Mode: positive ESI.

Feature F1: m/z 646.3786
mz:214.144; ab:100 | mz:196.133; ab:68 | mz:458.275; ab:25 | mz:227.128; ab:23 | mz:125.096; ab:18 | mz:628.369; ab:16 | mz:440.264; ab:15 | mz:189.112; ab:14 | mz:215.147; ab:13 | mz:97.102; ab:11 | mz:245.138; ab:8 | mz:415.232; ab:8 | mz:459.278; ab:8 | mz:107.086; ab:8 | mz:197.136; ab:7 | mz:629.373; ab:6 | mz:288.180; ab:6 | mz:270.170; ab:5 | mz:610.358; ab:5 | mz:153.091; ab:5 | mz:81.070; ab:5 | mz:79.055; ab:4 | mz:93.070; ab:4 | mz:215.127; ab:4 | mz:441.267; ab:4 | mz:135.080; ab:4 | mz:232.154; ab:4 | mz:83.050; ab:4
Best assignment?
Likely formula C32H55NO12 ([M+H]+, ion C32H56NO12+). Class: Glycerolipids. Estimated probability 0.98. tR 270 s.
Peaks: 628.369 = C32H54NO11+ (H2O lost) | 610.358 = C32H52NO10+ (2 H2O lost) | 458.275 = C23H40NO8+ | 440.264 = C23H38NO7+ | 415.232 = C21H35O8+ | 288.180 = C14H26NO5+ | 270.170 = C14H24NO4+ | 245.138 = C12H21O5+ | 227.128 = C12H19O4+ | 215.127 = C11H19O4+ | 214.144 = C11H20NO3+ | 196.133 = C11H18NO2+ | 189.112 = C9H17O4+ | 153.091 = C9H13O2+ | 135.080 = C9H11O+ | 125.096 = C8H13O+ | 107.086 = C8H11+ | 97.102 = C7H13+ | 93.070 = C7H9+ | 81.070 = C6H9+ | 79.055 = C6H7+

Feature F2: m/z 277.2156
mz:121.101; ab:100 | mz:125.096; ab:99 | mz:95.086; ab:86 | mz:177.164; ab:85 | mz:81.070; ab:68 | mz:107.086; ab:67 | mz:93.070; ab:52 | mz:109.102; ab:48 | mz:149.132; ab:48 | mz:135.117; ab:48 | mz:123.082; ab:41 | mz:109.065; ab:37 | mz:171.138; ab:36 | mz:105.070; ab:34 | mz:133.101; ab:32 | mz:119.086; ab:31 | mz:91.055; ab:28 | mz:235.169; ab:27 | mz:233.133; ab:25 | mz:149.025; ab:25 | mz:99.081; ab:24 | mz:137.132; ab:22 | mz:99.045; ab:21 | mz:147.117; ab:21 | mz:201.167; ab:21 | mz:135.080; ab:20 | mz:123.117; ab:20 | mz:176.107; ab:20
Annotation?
Composition C18H29O2+; not identified further. Estimated probability 1.00. tR 271 s.
Peaks: 235.169 = C15H23O2+ (C3H6 lost) | 177.164 = C13H21+ | 171.138 = C10H19O2+ | 149.132 = C11H17+ | 147.117 = C11H15+ | 137.132 = C10H17+ | 135.117 = C10H15+ | 135.080 = C9H11O+ | 133.101 = C10H13+ | 125.096 = C8H13O+ | 123.117 = C9H15+ | 121.101 = C9H13+ | 119.086 = C9H11+ | 109.102 = C8H13+ | 109.065 = C7H9O+ | 107.086 = C8H11+ | 105.070 = C8H9+ | 99.081 = C6H11O+ | 99.045 = C5H7O2+ | 95.086 = C7H11+ | 93.070 = C7H9+ | 91.055 = C7H7+ | 81.070 = C6H9+

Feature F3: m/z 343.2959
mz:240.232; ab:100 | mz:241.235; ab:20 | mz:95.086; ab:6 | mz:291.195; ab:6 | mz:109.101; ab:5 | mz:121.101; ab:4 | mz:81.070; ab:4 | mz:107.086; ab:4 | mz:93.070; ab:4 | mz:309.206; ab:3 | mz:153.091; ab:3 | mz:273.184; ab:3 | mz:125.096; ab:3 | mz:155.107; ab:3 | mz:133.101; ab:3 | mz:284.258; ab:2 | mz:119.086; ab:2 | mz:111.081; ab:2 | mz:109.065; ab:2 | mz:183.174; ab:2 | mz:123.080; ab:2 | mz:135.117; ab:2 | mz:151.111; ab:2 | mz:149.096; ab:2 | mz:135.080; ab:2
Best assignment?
Composition C19H39N2O3+; not identified further. Estimated probability 1.00. tR 269 s.
Peaks: 240.232 = C15H30NO+ | 121.101 = C9H13+ | 109.101 = C8H13+ | 95.086 = C7H11+

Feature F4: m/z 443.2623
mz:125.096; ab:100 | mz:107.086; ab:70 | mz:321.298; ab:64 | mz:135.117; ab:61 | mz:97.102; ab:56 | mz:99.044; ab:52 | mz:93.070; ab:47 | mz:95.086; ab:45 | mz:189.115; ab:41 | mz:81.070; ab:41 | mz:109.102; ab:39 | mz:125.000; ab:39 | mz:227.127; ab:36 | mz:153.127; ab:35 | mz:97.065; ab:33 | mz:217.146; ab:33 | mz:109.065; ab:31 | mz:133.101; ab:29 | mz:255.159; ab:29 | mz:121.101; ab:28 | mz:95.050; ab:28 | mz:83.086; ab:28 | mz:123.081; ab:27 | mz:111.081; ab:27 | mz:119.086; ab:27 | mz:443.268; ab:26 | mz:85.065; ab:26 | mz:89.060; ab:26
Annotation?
Composition C23H39O8+; not identified further. Estimated probability 0.99. tR 272 s.
Peaks: 443.268 = C23H39O8+ (precursor) | 255.159 = C14H23O4+ | 227.127 = C12H19O4+ | 153.127 = C10H17O+ | 135.117 = C10H15+ | 133.101 = C10H13+ | 125.096 = C8H13O+ | 121.101 = C9H13+ | 119.086 = C9H11+ | 111.081 = C7H11O+ | 109.102 = C8H13+ | 109.065 = C7H9O+ | 107.086 = C8H11+ | 99.044 = C5H7O2+ | 97.102 = C7H13+ | 97.065 = C6H9O+ | 95.086 = C7H11+ | 95.050 = C6H7O+ | 93.070 = C7H9+ | 89.060 = C4H9O2+ | 85.065 = C5H9O+ | 83.086 = C6H11+ | 81.070 = C6H9+

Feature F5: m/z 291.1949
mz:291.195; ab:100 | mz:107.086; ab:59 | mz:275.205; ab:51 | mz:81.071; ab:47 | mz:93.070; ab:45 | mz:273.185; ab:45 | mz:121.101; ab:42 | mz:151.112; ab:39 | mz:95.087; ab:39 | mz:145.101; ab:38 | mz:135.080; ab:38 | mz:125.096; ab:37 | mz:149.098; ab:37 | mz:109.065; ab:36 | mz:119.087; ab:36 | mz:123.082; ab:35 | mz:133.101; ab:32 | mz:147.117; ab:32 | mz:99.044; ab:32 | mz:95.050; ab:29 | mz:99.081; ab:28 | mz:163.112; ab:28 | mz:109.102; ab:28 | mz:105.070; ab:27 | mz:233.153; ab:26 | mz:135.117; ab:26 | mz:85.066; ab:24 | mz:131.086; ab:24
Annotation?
Composition C18H27O3+; not identified further. Estimated probability 1.00. tR 270 s.
Peaks: 291.195 = C18H27O3+ (precursor) | 273.185 = C18H25O2+ (H2O lost) | 233.153 = C15H21O2+ (C3H6O lost) | 163.112 = C11H15O+ | 151.112 = C10H15O+ | 147.117 = C11H15+ | 145.101 = C11H13+ | 135.117 = C10H15+ | 135.080 = C9H11O+ | 133.101 = C10H13+ | 131.086 = C10H11+ | 125.096 = C8H13O+ | 121.101 = C9H13+ | 109.102 = C8H13+ | 109.065 = C7H9O+ | 107.086 = C8H11+ | 105.070 = C8H9+ | 99.081 = C6H11O+ | 99.044 = C5H7O2+ | 95.050 = C6H7O+ | 93.070 = C7H9+

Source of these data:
Source given for the study: environmental samples
Instrument: Q-Exactive
Preparation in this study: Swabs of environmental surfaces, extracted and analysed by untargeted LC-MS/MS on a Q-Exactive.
Sample: setting: human habitat; material: environmental swab
Project: MS Human Habitat Group 2
